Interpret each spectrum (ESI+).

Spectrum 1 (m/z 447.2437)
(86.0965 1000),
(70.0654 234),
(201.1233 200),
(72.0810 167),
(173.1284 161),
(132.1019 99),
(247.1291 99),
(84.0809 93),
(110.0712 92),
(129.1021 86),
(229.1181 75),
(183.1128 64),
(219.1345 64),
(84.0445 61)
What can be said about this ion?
C19H35N4O8+; most likely C19H34N4O8 as [M+H]+. No structure assigned. Likely class: Polypeptides. Confidence 0.94. Observed at 2.2 min.
Candidates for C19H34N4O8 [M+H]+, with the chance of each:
- CCC(C)C(NC(=O)C(CO)NC(=O)C(CC(=O)O)NC(=O)C(N)CC(C)C)C(=O)O (in silico) (0.08)
- CC(C)CC(N)C(=O)NC(CC(=O)O)C(=O)NC(CO)C(=O)NC(CC(C)C)C(=O)O (in silico) (0.04)
- none of these (0.88)
Peak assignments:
- m/z 70.0654 C4H8N+
- m/z 72.0810 C4H10N+
- m/z 84.0445 C4H6NO+
- m/z 84.0809 C5H10N+
- m/z 86.0965 C5H12N+
- m/z 110.0712 C5H8N3+
- m/z 132.1019 C6H14NO2+
- m/z 173.1284 C8H17N2O2+
- m/z 183.1128 C9H15N2O2+
- m/z 201.1233 C9H17N2O3+
- m/z 219.1345 C9H19N2O4+
- m/z 229.1181 C10H17N2O4+
- m/z 247.1291 C10H19N2O5+

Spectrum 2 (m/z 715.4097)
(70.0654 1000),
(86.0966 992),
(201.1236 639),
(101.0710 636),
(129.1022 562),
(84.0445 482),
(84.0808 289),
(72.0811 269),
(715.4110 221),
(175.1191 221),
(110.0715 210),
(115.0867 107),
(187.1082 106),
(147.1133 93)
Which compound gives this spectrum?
C30H55N10O10+; most likely C30H54N10O10 as [M+H]+. No structure assigned. Likely class: Polypeptides. Confidence 0.94. Observed at 2.3 min.
Peak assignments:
- m/z 70.0654 C4H8N+
- m/z 72.0811 C4H10N+
- m/z 84.0445 C4H6NO+
- m/z 84.0808 C5H10N+
- m/z 86.0966 C5H12N+
- m/z 101.0710 C4H9N2O+
- m/z 110.0715 C5H8N3+
- m/z 115.0867 C5H11N2O+
- m/z 147.1133 C6H15N2O2+
- m/z 175.1191 C6H15N4O2+
- m/z 187.1082 C8H15N2O3+
- m/z 201.1236 C9H17N2O3+
- m/z 715.4110 C30H55N10O10+ precursor

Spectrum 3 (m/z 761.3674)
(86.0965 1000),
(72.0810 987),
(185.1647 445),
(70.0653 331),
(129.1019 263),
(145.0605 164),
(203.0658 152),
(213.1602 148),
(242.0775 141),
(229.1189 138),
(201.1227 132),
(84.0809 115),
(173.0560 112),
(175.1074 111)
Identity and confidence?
C31H53N8O14+; most likely C31H52N8O14 as [M+H]+. No structure assigned. Likely class: Polypeptides. Confidence 0.92. Observed at 2.3 min.
Peak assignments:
- m/z 70.0653 C4H8N+
- m/z 72.0810 C4H10N+
- m/z 84.0809 C5H10N+
- m/z 86.0965 C5H12N+
- m/z 145.0605 C5H9N2O3+
- m/z 173.0560 C6H9N2O4+
- m/z 175.1074 C7H15N2O3+
- m/z 185.1647 C10H21N2O+
- m/z 201.1227 C9H17N2O3+
- m/z 203.0658 C7H11N2O5+
- m/z 213.1602 C11H21N2O2+

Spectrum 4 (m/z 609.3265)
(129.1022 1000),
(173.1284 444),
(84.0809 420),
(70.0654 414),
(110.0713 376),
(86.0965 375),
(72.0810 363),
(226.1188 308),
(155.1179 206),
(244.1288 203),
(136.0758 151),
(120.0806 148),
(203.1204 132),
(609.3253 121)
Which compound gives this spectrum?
C28H45N6O9+; most likely C28H44N6O9 as [M+H]+. No structure assigned. Confidence 0.97. Observed at 2.3 min.
Peak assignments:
- m/z 70.0654 C4H8N+
- m/z 72.0810 C4H10N+
- m/z 84.0809 C5H10N+
- m/z 86.0965 C5H12N+
- m/z 110.0713 C5H8N3+
- m/z 120.0806 C8H10N+
- m/z 136.0758 C8H10NO+
- m/z 155.1179 C8H15N2O+
- m/z 173.1284 C8H17N2O2+
- m/z 226.1188 C10H16N3O3+
- m/z 244.1288 C10H18N3O4+
- m/z 609.3253 C28H45N6O9+ precursor

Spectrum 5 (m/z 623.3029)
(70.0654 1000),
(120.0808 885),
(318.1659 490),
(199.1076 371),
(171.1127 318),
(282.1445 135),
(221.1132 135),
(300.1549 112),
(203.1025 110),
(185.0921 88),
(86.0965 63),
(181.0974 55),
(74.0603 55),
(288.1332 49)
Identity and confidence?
C28H43N6O10+; most likely C28H42N6O10 as [M+H]+. No structure assigned. Likely class: Polypeptides. Confidence 0.99. Observed at 2.3 min.
Peak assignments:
- m/z 70.0654 C4H8N+
- m/z 74.0603 C3H8NO+
- m/z 86.0965 C5H12N+
- m/z 120.0808 C8H10N+
- m/z 171.1127 C8H15N2O2+
- m/z 181.0974 C9H13N2O2+
- m/z 185.0921 C8H13N2O3+
- m/z 199.1076 C9H15N2O3+
- m/z 203.1025 C8H15N2O4+
- m/z 221.1132 C8H17N2O5+
- m/z 282.1445 C13H20N3O4+
- m/z 300.1549 C13H22N3O5+
- m/z 318.1659 C13H24N3O6+

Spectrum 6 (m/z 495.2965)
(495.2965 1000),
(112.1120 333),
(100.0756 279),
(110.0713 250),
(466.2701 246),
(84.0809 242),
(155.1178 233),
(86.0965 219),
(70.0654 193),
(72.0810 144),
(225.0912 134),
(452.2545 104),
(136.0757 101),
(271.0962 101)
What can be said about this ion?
C28H39N4O4+; most likely C28H38N4O4 as [M+H]+. No structure assigned. Likely class: Macrolactams. Confidence 0.93. Observed at 2.3 min.
Candidates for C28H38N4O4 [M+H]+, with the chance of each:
- O=C1CC2NCCCNCCCCN(CCCN1)C(=O)CCc1ccc(O)c(c1)Oc1ccc2cc1 (in silico) (0.17)
- O=C1CC2NCCCNCCCCN(CCCN1)C(=O)C(Cc1ccc(O)cc1)c1cc2ccc1O (in silico) (0.03)
- none of these (0.80)
Peak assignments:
- m/z 70.0654 C4H8N+
- m/z 72.0810 C4H10N+
- m/z 84.0809 C5H10N+
- m/z 86.0965 C5H12N+
- m/z 100.0756 C5H10NO+
- m/z 110.0713 C5H8N3+
- m/z 112.1120 C7H14N+
- m/z 136.0757 C8H10NO+
- m/z 155.1178 C8H15N2O+
- m/z 225.0912 C15H13O2+
- m/z 271.0962 C16H15O4+
- m/z 452.2545 C26H34N3O4+ loss of C2H5N
- m/z 466.2701 C27H36N3O4+ loss of CH3N
- m/z 495.2965 C28H39N4O4+ precursor

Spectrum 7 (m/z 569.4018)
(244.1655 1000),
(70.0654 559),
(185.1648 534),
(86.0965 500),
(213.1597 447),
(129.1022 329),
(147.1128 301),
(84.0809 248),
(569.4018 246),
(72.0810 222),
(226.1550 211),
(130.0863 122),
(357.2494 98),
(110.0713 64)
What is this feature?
C28H53N6O6+; most likely C28H52N6O6 as [M+H]+. No structure assigned. Likely class: Polypeptides. Confidence 0.99. Observed at 2.4 min.
Peak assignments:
- m/z 70.0654 C4H8N+
- m/z 72.0810 C4H10N+
- m/z 84.0809 C5H10N+
- m/z 86.0965 C5H12N+
- m/z 110.0713 C5H8N3+
- m/z 130.0863 C6H12NO2+
- m/z 147.1128 C6H15N2O2+
- m/z 185.1648 C10H21N2O+
- m/z 213.1597 C11H21N2O2+
- m/z 226.1550 C11H20N3O2+
- m/z 244.1655 C11H22N3O3+
- m/z 357.2494 C17H33N4O4+
- m/z 569.4018 C28H53N6O6+ precursor

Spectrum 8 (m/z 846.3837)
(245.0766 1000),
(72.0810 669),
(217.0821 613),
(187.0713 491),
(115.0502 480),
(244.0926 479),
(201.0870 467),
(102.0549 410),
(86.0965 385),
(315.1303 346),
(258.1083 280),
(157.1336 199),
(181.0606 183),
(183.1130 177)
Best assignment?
C34H56N9O16+; most likely C34H55N9O16 as [M+H]+. No structure assigned. Likely class: Polypeptides. Confidence 0.94. Observed at 2.4 min.
Peak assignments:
- m/z 72.0810 C4H10N+
- m/z 86.0965 C5H12N+
- m/z 102.0549 C4H8NO2+
- m/z 115.0502 C4H7N2O2+
- m/z 157.1336 C8H17N2O+
- m/z 181.0606 C8H9N2O3+
- m/z 183.1130 C9H15N2O2+
- m/z 187.0713 C7H11N2O4+
- m/z 201.0870 C8H13N2O4+
- m/z 217.0821 C8H13N2O5+
- m/z 244.0926 C9H14N3O5+
- m/z 245.0766 C9H13N2O6+
- m/z 258.1083 C10H16N3O5+

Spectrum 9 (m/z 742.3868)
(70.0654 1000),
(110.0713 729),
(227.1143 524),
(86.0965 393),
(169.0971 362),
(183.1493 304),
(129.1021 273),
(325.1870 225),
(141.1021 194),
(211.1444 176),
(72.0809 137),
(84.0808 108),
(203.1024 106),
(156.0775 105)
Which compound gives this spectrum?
Formula only (level 4): C41H49F2N7O4, [M+H]+. Observed at 2.4 min.
Peak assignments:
- m/z 70.0654 C4H8N+
- m/z 72.0809 C4H10N+
- m/z 84.0808 C5H10N+
- m/z 86.0965 C5H12N+
- m/z 110.0713 C5H8N3+
- m/z 141.1021 C7H13N2O+
- m/z 169.0971 C8H13N2O2+
- m/z 183.1493 C10H19N2O+
- m/z 203.1024 C8H15N2O4+
- m/z 325.1870 C15H25N4O4+

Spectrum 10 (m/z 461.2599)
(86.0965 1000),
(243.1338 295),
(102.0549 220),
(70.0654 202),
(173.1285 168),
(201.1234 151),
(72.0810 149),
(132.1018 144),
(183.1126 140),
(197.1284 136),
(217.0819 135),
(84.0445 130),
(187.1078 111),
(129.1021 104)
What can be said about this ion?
C20H37N4O8+; most likely C20H36N4O8 as [M+H]+. No structure assigned. Confidence 0.94. Observed at 2.4 min.
Peak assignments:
- m/z 70.0654 C4H8N+
- m/z 72.0810 C4H10N+
- m/z 84.0445 C4H6NO+
- m/z 86.0965 C5H12N+
- m/z 102.0549 C4H8NO2+
- m/z 132.1018 C6H14NO2+
- m/z 173.1285 C8H17N2O2+
- m/z 183.1126 C9H15N2O2+
- m/z 187.1078 C8H15N2O3+
- m/z 197.1284 C10H17N2O2+
- m/z 201.1234 C9H17N2O3+
- m/z 217.0819 C8H13N2O5+
- m/z 243.1338 C11H19N2O4+

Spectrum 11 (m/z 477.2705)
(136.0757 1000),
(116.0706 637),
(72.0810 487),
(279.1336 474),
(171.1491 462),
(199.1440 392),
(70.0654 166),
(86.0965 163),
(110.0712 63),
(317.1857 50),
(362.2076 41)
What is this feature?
C24H37N4O6+; most likely C24H36N4O6 as [M+H]+. No structure assigned. Likely class: Polypeptides. Confidence 0.99. Observed at 2.4 min.
Candidates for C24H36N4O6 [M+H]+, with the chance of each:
- CC(C)C(N)C(=O)NC(C(=O)NC(Cc1ccc(O)cc1)C(=O)N1CCCC1C(=O)O)C(C)C (in silico) (0.19)
- none of these (0.81)
Peak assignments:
- m/z 70.0654 C4H8N+
- m/z 72.0810 C4H10N+
- m/z 86.0965 C5H12N+
- m/z 110.0712 C5H8N3+
- m/z 116.0706 C5H10NO2+
- m/z 136.0757 C8H10NO+
- m/z 171.1491 C9H19N2O+
- m/z 199.1440 C10H19N2O2+
- m/z 279.1336 C14H19N2O4+
- m/z 317.1857 C18H25N2O3+
- m/z 362.2076 C19H28N3O4+

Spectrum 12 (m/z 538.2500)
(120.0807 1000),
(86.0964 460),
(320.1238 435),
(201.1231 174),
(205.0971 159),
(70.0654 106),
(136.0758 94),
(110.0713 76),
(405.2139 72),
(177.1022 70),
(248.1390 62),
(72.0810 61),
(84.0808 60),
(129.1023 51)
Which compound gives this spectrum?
C24H36N5O9+; most likely C24H35N5O9 as [M+H]+. No structure assigned. Likely class: Polypeptides. Confidence 0.99. Observed at 2.4 min.
Peak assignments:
- m/z 70.0654 C4H8N+
- m/z 72.0810 C4H10N+
- m/z 84.0808 C5H10N+
- m/z 86.0964 C5H12N+
- m/z 110.0713 C5H8N3+
- m/z 120.0807 C8H10N+
- m/z 136.0758 C8H10NO+
- m/z 177.1022 C10H13N2O+
- m/z 201.1231 C9H17N2O3+
- m/z 205.0971 C11H13N2O2+
- m/z 248.1390 C13H18N3O2+
- m/z 320.1238 C15H18N3O5+
- m/z 405.2139 C20H29N4O5+

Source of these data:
Organism: Mus musculus
MS platform: Q Exactive
Study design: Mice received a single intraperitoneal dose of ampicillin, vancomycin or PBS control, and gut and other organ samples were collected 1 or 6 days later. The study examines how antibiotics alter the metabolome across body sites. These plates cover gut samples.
Material: ileum
Extract: methanol-water (1:1)
Method: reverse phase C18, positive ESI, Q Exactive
Dataset: ABX 3D Mouse Plates 1-16
